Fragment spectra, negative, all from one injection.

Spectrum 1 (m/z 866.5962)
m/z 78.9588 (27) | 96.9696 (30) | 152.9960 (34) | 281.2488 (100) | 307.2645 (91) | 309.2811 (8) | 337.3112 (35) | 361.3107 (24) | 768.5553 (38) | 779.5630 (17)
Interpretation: Lipid: PS 18:1_24:3 (C48H86NO10P, [M-H]-). Chain lengths come from the fragments; sn-positions and double-bond positions are open.
Peak assignments: 78.9588 = O3P- | 96.9696 = H2O4P- | 152.9960 = C3H6O5P- | 281.2488 = C18H33O2- | 307.2645 = C20H35O2- | 309.2811 = C20H37O2- | 337.3112 = C22H41O2- | 361.3107 = C24H41O2- | 768.5553 = C43H79NO8P- (C5H6O2 lost)

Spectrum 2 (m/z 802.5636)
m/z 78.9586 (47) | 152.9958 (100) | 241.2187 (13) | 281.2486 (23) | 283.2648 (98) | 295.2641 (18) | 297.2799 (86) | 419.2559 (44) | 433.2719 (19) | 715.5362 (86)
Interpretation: C43H81NO10P-; most likely C43H82NO10P as [M-H]-. No structure assigned. Estimated probability 0.98.
Peak assignments: 78.9586 = O3P- | 152.9958 = C3H6O5P- | 281.2486 = C18H33O2- | 283.2648 = C18H35O2- | 295.2641 = C19H35O2- | 297.2799 = C19H37O2- | 419.2559 = C21H40O6P- | 433.2719 = C22H42O6P-

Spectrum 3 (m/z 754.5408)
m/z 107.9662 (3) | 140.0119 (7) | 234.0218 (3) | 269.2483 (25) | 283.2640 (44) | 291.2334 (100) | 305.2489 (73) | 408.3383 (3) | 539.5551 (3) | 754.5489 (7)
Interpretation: Level 3: PE 37:3 | C42H78NO8P | [M-H]-.
Peak assignments: 140.0119 = C2H7NO4P- | 269.2483 = C17H33O2- | 283.2640 = C18H35O2- | 291.2334 = C19H31O2- | 305.2489 = C20H33O2-

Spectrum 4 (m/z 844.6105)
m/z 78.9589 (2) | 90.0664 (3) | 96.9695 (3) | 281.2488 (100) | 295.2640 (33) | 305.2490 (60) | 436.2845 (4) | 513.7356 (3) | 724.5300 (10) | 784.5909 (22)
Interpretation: Level 3: PC 18:1_19:1 | C45H86NO8P | [M+HCOO]-.
Peak assignments: 281.2488 = C18H33O2- | 295.2640 = C19H35O2- | 305.2490 = C20H33O2- | 724.5300 = C41H75NO7P- (C5H12O3 lost)

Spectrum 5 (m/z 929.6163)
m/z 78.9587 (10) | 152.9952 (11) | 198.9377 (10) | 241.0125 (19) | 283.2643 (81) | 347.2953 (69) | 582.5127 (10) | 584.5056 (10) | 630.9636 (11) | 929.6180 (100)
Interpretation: PI 18:0_23:3, C50H91O13P, [M-H]-; phosphatidylinositol by its class-specific fragments. Double-bond positions are not determined.
Peak assignments: 78.9587 = O3P- | 152.9952 = C3H6O5P- | 241.0125 = C6H10O8P- | 283.2643 = C18H35O2- | 347.2953 = C23H39O2- | 929.6180 = C50H90O13P- precursor

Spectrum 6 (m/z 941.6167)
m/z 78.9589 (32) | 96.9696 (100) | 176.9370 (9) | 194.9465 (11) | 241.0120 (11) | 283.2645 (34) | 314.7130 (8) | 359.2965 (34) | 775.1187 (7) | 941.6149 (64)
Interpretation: Fragments are those of a phosphatidylinositol. Mass fits PI 18:0_24:4, C51H91O13P, as [M-H]-.
Peak assignments: 78.9589 = O3P- | 96.9696 = H2O4P- | 241.0120 = C6H10O8P- | 283.2645 = C18H35O2- | 359.2965 = C24H39O2- | 941.6149 = C51H90O13P- precursor

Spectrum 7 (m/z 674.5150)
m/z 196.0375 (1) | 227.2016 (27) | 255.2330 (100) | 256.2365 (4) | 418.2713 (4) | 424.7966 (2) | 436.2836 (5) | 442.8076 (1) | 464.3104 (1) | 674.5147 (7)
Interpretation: Composition C37H73NO7P-; not identified further. Estimated probability 0.95.
Peak assignments: 227.2016 = C14H27O2- | 255.2330 = C16H31O2- | 436.2836 = C21H43NO6P- | 674.5147 = C37H73NO7P- precursor

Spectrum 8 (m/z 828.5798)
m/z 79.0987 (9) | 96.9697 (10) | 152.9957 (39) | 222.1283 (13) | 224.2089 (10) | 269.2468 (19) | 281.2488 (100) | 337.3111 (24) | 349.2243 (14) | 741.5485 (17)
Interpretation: C45H83NO10P-; most likely C45H84NO10P as [M-H]-. No structure assigned. Estimated probability 0.90.
Peak assignments: 96.9697 = H2O4P- | 152.9957 = C3H6O5P- | 222.1283 = C16H16N- | 281.2488 = C18H33O2- | 337.3111 = C22H41O2- | 349.2243 = C17H33O7-

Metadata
Species: Homo sapiens
Acquired on: Thermo Q Exactive Orbitrap
Study design: Lipidomics of LNCaP AI prostate cancer cells, with THEM6 knockout clones studied against control cells. Runs are labelled T0, T1 and T7 across three independent experiments, and in positive and negative polarity.
Preparation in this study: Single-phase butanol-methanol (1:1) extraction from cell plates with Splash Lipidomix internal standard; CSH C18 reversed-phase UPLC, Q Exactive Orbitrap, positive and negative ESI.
Extract: butanol-methanol (1:1)
Method: negative polarity, reversed-phase C18
Material: LNCaP AI cells
Strain: LNCaP AI
Study: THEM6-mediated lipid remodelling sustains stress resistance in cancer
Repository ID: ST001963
